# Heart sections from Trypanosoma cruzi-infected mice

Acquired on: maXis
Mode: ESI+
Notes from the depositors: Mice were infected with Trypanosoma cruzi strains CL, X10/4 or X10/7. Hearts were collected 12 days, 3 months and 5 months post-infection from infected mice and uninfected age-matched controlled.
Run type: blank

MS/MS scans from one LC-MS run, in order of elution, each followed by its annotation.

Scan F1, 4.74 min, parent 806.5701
top:
184.074 [C5H15NO4P+]
mid:
86.097 [C5H12N+]	125.000 [C2H6O4P+]
low:
185.078
Call: phosphatidylcholine; PC 38:6; C46H80NO8P; [M+H]+.

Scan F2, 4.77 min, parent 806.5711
top:
184.074 [C5H15NO4P+]
mid:
86.097 [C5H12N+]	125.000 [C2H6O4P+]	185.077
Call: Lipid: PC 38:6 (C46H80NO8P, [M+H]+). Only the total of carbons and double bonds is known.

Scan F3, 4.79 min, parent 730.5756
top:
184.074
high:
86.096 [C5H12N+]
mid:
125.000 [C2H6O4P+]	339.292 [C21H39O3+]	121.103	95.088	97.104	81.071 [C6H9+]
low:
79.053 [C6H7+]	185.079
Call: Composition C41H81NO7P+; not identified further. Class: Glycerophospholipids.

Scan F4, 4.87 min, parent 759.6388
top:
184.074 [C5H15NO4P+]
mid:
86.097 [C5H12N+]	125.000 [C2H6O4P+]
low:
185.076
Call: Lipid: SM 38:1;O2 (C43H87N2O6P, [M+H]+).

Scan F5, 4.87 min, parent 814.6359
top:
184.074 [C5H15NO4P+]
mid:
86.096 [C5H12N+]	125.000 [C2H6O4P+]	185.076
Call: phosphatidylcholine; PC 38:2; C46H88NO8P; [M+H]+.

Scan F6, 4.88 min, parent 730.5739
top:
184.074
high:
86.096 [C5H12N+]
mid:
339.291 [C21H39O3+]	125.001 [C2H6O4P+]	83.086 [C6H11+]	392.296	81.069 [C6H9+]	185.077
low:
340.295	308.295 [C20H38NO+]
Call: Composition C41H81NO7P+; not identified further. Class: Glycerophospholipids.

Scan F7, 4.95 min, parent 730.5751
top:
184.074
high:
86.096 [C5H12N+]
mid:
339.290 [C21H39O3+]	124.997	81.070 [C6H9+]	79.054 [C6H7+]	95.085 [C7H11+]	83.087 [C6H11+]	185.077
low:
109.098
Call: Composition C41H81NO7P+; not identified further. Class: Glycerophospholipids.

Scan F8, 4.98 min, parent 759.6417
top:
184.074 [C5H15NO4P+]
mid:
86.096 [C5H12N+]	125.000 [C2H6O4P+]	185.077
Call: SM 38:1;O2, C43H87N2O6P, [M+H]+; sphingomyelin by its class-specific fragments.

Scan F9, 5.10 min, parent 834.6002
top:
184.074 [C5H15NO4P+]
mid:
86.096 [C5H12N+]	125.000 [C2H6O4P+]	185.077
Call: PC 40:6, C48H84NO8P, [M+H]+; phosphatidylcholine by its class-specific fragments. Sum composition; the individual chains are not resolved.

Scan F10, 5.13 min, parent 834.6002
top:
184.074
mid:
86.096 [C5H12N+]	125.000 [C2H6O4P+]
low:
185.075
Call: Level 3: PC 40:6 | C48H84NO8P | [M+H]+.

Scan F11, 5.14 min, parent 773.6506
top:
184.074
mid:
125.000 [C2H6O4P+]	86.097 [C5H12N+]
Call: sphingomyelin; SM 39:1;O2; C44H89N2O6P; [M+H]+. Only the total of carbons and double bonds is known.

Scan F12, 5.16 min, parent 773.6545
top:
184.074 [C5H15NO4P+]
mid:
86.097 [C5H12N+]	125.000 [C2H6O4P+]	185.077
Call: sphingomyelin; SM 39:1;O2; C44H89N2O6P; [M+H]+.

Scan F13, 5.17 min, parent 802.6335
top:
184.074 [C5H15NO4P+]
mid:
86.096 [C5H12N+]	125.000 [C2H6O4P+]
low:
185.076	104.108
Call: [M+H]+ of PC 37:1, C45H88NO8P (rule-based lipid annotation). Sum composition; the individual chains are not resolved.

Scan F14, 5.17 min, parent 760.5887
top:
184.074 [C5H15NO4P+]
mid:
86.096 [C5H12N+]	125.000 [C2H6O4P+]	185.078
Call: Level 3: PC 34:1 | C42H82NO8P | [M+H]+.

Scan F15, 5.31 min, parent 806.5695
top:
184.074 [C5H15NO4P+]
mid:
86.097 [C5H12N+]	125.000 [C2H6O4P+]
low:
185.077
Call: [M+H]+ of PC 38:6, C46H80NO8P (rule-based lipid annotation).

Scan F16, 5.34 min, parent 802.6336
top:
184.074
mid:
86.096 [C5H12N+]	125.000 [C2H6O4P+]	185.078
Call: phosphatidylcholine; PC 37:1; C45H88NO8P; [M+H]+.

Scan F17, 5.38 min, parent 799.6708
top:
184.074 [C5H15NO4P+]
mid:
86.097 [C5H12N+]	125.000 [C2H6O4P+]	185.077
low:
104.107
Call: Fragments are those of a sphingomyelin. Mass fits SM 41:2;O2, C46H91N2O6P, as [M+H]+.

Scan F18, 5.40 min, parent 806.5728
top:
184.074 [C5H15NO4P+]
high:
86.097 [C5H12N+]
mid:
125.000 [C2H6O4P+]
low:
185.075
Call: PC 38:6, C46H80NO8P, [M+H]+; phosphatidylcholine by its class-specific fragments.

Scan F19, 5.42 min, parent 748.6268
top:
184.074 [C5H15NO4P+]
mid:
86.096 [C5H12N+]	125.000 [C2H6O4P+]	185.078
low:
605.548	81.069
Call: [M+H]+ of PC O-34:0, C42H86NO7P.

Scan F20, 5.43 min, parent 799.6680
top:
184.074
mid:
86.097 [C5H12N+]	125.000 [C2H6O4P+]	185.077
low:
104.108
Call: Lipid: SM 41:2;O2 (C46H91N2O6P, [M+H]+). Sum composition; the individual chains are not resolved.

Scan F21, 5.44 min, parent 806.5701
top:
184.073 [C5H15NO4P+]
high:
86.097 [C5H12N+]
mid:
125.000 [C2H6O4P+]
low:
185.077
Call: Fragments are those of a phosphatidylcholine. Mass fits PC 38:6, C46H80NO8P, as [M+H]+. Only the total of carbons and double bonds is known.

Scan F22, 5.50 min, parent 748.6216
top:
184.074 [C5H15NO4P+]
mid:
86.096 [C5H12N+]	125.000 [C2H6O4P+]	605.550 [C39H73O4+]	185.078
low:
606.552	87.044 [C4H7O2+]	79.055	385.277	95.086
Call: ether phosphatidylcholine; PC O-34:0; C42H86NO7P; [M+H]+. Sum composition; the individual chains are not resolved.

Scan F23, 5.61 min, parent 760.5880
top:
184.074
mid:
86.096 [C5H12N+]	125.000 [C2H6O4P+]	185.077
Call: PC 34:1, C42H82NO8P, [M+H]+; phosphatidylcholine by its class-specific fragments.

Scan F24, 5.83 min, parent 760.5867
top:
184.074 [C5H15NO4P+]
mid:
86.097 [C5H12N+]	125.000 [C2H6O4P+]	185.078
Call: Level 3: PC 34:1 | C42H82NO8P | [M+H]+.

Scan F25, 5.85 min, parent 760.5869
top:
184.074 [C5H15NO4P+]
mid:
86.096 [C5H12N+]	124.999 [C2H6O4P+]	185.075
Call: Lipid: PC 34:1 (C42H82NO8P, [M+H]+).

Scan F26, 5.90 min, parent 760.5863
top:
184.074
mid:
86.097 [C5H12N+]	125.001 [C2H6O4P+]	185.077
low:
760.591 [precursor]
Call: [M+H]+ of PC 34:1, C42H82NO8P (rule-based lipid annotation).

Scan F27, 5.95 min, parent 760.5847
top:
184.074
mid:
125.000 [C2H6O4P+]	86.096 [C5H12N+]
Call: [M+H]+ of PC 34:1, C42H82NO8P (rule-based lipid annotation).

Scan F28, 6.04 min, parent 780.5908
top:
184.073 [C5H15NO4P+]
high:
86.096 [C5H12N+]
mid:
124.999 [C2H6O4P+]	81.070 [C6H9+]	104.107 [C5H14NO+]	109.101 [C8H13+]	79.054 [C6H7+]	693.996	93.072	95.085 [C7H11+]
Call: Best ion formula, uncertain: C45H83NO7P+. Class: Glycerophospholipids.

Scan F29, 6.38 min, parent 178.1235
top:
91.054 [C7H7+ (loss of C4H9NO)]
mid:
119.049 [C8H7O+ (loss of C3H9N)]	105.069 [C8H9+ (loss of C3H7NO)]	136.090	94.897	148.090	117.057	161.082	123.092
Call: C11H16NO+; most likely C11H15NO as [M+H]+. No structure assigned.

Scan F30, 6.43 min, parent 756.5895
top:
184.074
mid:
337.277	81.069 [C6H9+]	86.096 [C5H12N+]	125.000 [C2H6O4P+]	338.281	95.085 [C7H11+]	83.085 [C6H11+]	133.101 [C10H13+]	97.102 [C7H13+]
Call: Composition C43H83NO7P+; not identified further. Class: Glycerophospholipids.

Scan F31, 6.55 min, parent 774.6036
top:
184.075	633.579 [C41H77O4+]
high:
95.086 [C7H11+]	83.085 [C6H11+]	81.070 [C6H9+]
mid:
634.577 [C40H76NO4+]	79.055 [C6H7+]	195.003	91.055 [C7H7+]	109.101 [C8H13+]
Call: Composition C43H85NO8P+; not identified further. Class: Glycerophospholipids.

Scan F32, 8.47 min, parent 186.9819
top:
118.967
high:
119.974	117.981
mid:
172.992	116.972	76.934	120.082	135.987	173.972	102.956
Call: Not annotated.

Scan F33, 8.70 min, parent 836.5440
top:
651.536	184.075	91.054 [C7H7+]
high:
652.539	81.070 [C6H9+]	131.086 [C10H11+]	105.071 [C8H9+]	341.304 [C21H41O3+]	79.054 [C6H7+]	93.070 [C7H9+]
Call: Level 3: PS 40:6 | C46H78NO10P | [M+H]+.

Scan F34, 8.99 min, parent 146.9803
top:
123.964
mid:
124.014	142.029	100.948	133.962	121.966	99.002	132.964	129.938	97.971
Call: Unassigned.

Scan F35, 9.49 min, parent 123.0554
top:
123.055 [precursor]	80.049 [C5H6N+ (loss of HNCO)]
mid:
96.046 [C5H6NO+ (loss of HCN)]	78.033 [C5H4N+ (loss of CH3NO)]	90.947	117.957
low:
106.029 [C6H4NO+ (loss of NH3)]	99.949	108.956
Call: Best structure, with high confidence: Nicotinamide, NC(=O)c1cccnc1 (C6H6N2O, [M+H]+). Class: Pyridines and derivatives.
Ranked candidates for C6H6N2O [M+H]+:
96% Nicotinamide, NC(=O)c1cccnc1
4% none of these

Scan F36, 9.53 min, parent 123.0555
top:
123.055 [precursor]	80.049 [C5H6N+ (loss of HNCO)]
mid:
96.044 [C5H6NO+ (loss of HCN)]	99.948	90.947	78.034 [C5H4N+ (loss of CH3NO)]
low:
108.957	106.028 [C6H4NO+ (loss of NH3)]
Call: Best structure, with high confidence: Nicotinamide, NC(=O)c1cccnc1 (C6H6N2O, [M+H]+). Class: Pyridines and derivatives.
Ranked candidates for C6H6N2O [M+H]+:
96% Nicotinamide, NC(=O)c1cccnc1
4% none of these

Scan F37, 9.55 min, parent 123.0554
top:
80.049 [C5H6N+ (loss of HNCO)]	123.055 [precursor]
mid:
96.045 [C5H6NO+ (loss of HCN)]	78.033 [C5H4N+ (loss of CH3NO)]	99.948	90.949	106.029 [C6H4NO+ (loss of NH3)]
low:
117.960	81.053
Call: Best structure, with high confidence: Nicotinamide, NC(=O)c1cccnc1 (C6H6N2O, [M+H]+). Class: Pyridines and derivatives.
Ranked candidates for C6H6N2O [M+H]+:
96% Nicotinamide, NC(=O)c1cccnc1
4% none of these

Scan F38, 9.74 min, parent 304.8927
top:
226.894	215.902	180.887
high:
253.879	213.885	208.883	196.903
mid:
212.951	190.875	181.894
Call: No confident match or formula.
